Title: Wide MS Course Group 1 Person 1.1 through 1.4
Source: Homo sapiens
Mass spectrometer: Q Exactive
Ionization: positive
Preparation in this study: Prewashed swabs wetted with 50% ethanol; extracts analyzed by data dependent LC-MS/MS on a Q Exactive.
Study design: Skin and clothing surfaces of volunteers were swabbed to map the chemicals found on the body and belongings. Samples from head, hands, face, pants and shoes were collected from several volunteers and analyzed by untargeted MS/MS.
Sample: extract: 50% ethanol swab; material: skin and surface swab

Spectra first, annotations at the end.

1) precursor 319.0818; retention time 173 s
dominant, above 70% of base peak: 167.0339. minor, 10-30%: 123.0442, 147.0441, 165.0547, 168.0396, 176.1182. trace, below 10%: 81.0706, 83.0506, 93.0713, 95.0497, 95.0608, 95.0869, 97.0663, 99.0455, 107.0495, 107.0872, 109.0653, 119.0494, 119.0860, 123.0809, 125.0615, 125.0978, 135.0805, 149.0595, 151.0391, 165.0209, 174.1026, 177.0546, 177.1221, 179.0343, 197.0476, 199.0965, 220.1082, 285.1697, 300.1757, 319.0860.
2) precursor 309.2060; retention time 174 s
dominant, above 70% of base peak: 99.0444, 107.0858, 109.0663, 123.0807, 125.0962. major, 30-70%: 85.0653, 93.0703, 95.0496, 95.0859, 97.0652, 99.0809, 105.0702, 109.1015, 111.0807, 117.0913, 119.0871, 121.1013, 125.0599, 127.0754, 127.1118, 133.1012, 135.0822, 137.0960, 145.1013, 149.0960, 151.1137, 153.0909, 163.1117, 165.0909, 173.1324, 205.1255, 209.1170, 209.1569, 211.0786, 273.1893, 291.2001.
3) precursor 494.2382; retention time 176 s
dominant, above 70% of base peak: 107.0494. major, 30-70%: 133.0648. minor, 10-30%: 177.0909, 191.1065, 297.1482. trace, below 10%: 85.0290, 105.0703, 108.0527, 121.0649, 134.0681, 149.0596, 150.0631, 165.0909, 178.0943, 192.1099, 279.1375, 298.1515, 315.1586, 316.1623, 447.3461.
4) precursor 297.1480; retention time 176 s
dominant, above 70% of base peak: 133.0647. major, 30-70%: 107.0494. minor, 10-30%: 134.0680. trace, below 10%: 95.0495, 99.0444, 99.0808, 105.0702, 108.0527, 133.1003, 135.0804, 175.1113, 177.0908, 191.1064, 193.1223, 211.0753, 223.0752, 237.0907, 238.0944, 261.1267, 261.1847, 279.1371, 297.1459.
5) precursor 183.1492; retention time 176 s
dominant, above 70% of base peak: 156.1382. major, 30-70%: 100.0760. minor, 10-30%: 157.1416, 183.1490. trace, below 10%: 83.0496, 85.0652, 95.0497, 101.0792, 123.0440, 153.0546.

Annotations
1 (319.0818): Ion C16H15O7+, likely [M+H]+ of C16H14O7; structure open.
Fragment ions: 179.0343 = C9H7O4+; 177.0546 = C10H9O3+; 167.0339 = C8H7O4+; 165.0547 = C9H9O3+; 151.0391 = C8H7O3+; 147.0441 = C9H7O2+; 123.0442 = C7H7O2+; 107.0495 = C7H7O+; 95.0497 = C6H7O+
2 (309.2060): Ion formula C18H29O4+; adduct and structure open.
Fragment ions: 209.1170 = C12H17O3+; 173.1324 = C13H17+; 165.0909 = C10H13O2+; 163.1117 = C11H15O+; 153.0909 = C9H13O2+; 149.0960 = C10H13O+; 145.1013 = C11H13+; 137.0960 = C9H13O+; 133.1012 = C10H13+; 127.1118 = C8H15O+; 127.0754 = C7H11O2+; 125.0599 = C7H9O2+; 121.1013 = C9H13+; 117.0913 = C6H13O2+; 111.0807 = C7H11O+; 109.1015 = C8H13+; 107.0858 = C8H11+; 105.0702 = C8H9+; 99.0809 = C6H11O+; 99.0444 = C5H7O2+; 97.0652 = C6H9O+; 95.0859 = C7H11+; 95.0496 = C6H7O+; 93.0703 = C7H9+; 85.0653 = C5H9O+
3 (494.2382): C25H32O9, seen as [M+NH4]+. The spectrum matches 1,7-bis(4-hydroxyphenyl)-5-[(2R,3R,4S,5S,6R)-3,4,5-trihydroxy-6-(hydroxymethyl)oxan-2-yl]oxyheptan-3-one, O=C(CCc1ccc(O)cc1)CC(CCc1ccc(O)cc1)OC1OC(CO)C(O)C(O)C1O (MSI level 2). A positional isomer or stereoisomer could give the same spectrum. Belongs to Diarylheptanoids.
Fragment ions: 315.1586 = C19H23O4+; 297.1482 = C19H21O3+; 191.1065 = C12H15O2+; 177.0909 = C11H13O2+; 165.0909 = C10H13O2+; 149.0596 = C9H9O2+; 133.0648 = C9H9O+; 121.0649 = C8H9O+; 107.0494 = C7H7O+; 105.0703 = C8H9+; 85.0290 = C4H5O2+
4 (297.1480): Ion formula C19H21O3+; adduct and structure open. (p = 1.00).
Fragment ions: 297.1459 = C19H21O3+ (precursor); 191.1064 = C12H15O2+; 177.0908 = C11H13O2+; 133.0647 = C9H9O+; 107.0494 = C7H7O+; 105.0702 = C8H9+
5 (183.1492): Ion formula C10H19N2O+; adduct and structure open.
Fragment ions: 183.1490 = C10H19N2O+ (precursor); 156.1382 = C9H18NO+; 100.0760 = C5H10NO+; 85.0652 = C5H9O+
